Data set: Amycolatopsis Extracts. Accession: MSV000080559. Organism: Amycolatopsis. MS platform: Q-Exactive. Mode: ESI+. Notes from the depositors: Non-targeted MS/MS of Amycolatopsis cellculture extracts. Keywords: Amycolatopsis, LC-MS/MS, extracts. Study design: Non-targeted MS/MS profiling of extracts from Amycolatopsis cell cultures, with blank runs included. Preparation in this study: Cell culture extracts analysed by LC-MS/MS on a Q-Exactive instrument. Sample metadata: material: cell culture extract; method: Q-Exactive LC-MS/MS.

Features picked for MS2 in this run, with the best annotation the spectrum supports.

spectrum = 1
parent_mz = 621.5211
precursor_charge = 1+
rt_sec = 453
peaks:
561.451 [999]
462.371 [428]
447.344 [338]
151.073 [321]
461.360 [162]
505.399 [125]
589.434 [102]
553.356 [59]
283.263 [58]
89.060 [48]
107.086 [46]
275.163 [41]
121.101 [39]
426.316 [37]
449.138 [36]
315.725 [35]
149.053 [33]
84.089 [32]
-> The ion is C37H69N2O5+. This ion alone may not settle the call.
Annotated peaks: 561.451: C35H61O5+ loss of C2H8N2; 505.399: C30H53N2O4+ loss of C7H16O; 462.371: C29H50O4+•; 283.263: C18H35O2+; 107.086: C8H11+

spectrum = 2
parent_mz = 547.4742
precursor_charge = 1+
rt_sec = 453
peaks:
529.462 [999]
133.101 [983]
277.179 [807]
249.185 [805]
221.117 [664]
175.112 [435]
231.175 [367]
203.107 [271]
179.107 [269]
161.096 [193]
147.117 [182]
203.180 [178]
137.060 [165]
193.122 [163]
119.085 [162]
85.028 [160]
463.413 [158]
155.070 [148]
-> The ion is C35H63O4+.
Annotated peaks: 529.462: C35H61O3+ loss of H2O; 463.413: C30H55O3+ loss of C5H8O; 277.179: C17H25O3+; 249.185: C16H25O2+; 231.175: C16H23O+; 221.117: C13H17O3+; 203.180: C15H23+; 203.107: C13H15O2+; 193.122: C12H17O2+; 179.107: C11H15O2+; 175.112: C12H15O+; 161.096: C11H13O+; 155.070: C8H11O3+; 147.117: C11H15+; 137.060: C8H9O2+; 133.101: C10H13+; 119.085: C9H11+; 85.028: C4H5O2+

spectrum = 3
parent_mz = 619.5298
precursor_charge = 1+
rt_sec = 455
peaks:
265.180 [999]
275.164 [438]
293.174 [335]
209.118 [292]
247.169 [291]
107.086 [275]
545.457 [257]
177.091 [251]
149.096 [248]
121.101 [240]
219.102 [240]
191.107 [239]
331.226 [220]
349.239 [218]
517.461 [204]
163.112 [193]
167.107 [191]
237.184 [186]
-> The ion is C39H71O5+. This ion alone may not settle the call.
Annotated peaks: 545.457: C35H61O4+ loss of C4H10O; 517.461: C34H61O3+ loss of C5H10O2; 349.239: C21H33O4+; 331.226: C21H31O3+; 293.174: C17H25O4+; 275.164: C17H23O3+; 265.180: C16H25O3+; 247.169: C16H23O2+; 237.184: C15H25O2+; 219.102: C13H15O3+; 209.118: C12H17O3+; 191.107: C12H15O2+; 177.091: C11H13O2+; 167.107: C10H15O2+; 163.112: C11H15O+; 149.096: C10H13O+; 121.101: C9H13+; 107.086: C8H11+

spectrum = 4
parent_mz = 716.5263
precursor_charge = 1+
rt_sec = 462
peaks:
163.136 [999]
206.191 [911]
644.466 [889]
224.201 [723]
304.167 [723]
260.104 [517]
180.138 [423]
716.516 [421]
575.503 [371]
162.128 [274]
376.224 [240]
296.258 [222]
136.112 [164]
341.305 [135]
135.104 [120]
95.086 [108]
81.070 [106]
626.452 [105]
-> Lipid: PE 34:2 (C39H74NO8P, [M+H]+).
Annotated peaks: 716.516: C39H75NO8P+ precursor; 644.466: C35H67NO7P+ loss of C4H8O; 626.452: C35H65NO6P+ loss of C4H10O2; 575.503: C37H67O4+ loss of C2H8NO4P; 376.224: C18H35NO5P+; 341.305: C21H41O3+; 304.167: C14H27NO4P+; 296.258: C18H34NO2+; 260.104: C11H19NO4P+; 224.201: C14H26NO+; 206.191: C14H24N+; 180.138: C11H18NO+; 163.136: C11H17N+•; 162.128: C11H16N+; 136.112: C9H14N+; 135.104: C9H13N+•; 95.086: C7H11+; 81.070: C6H9+
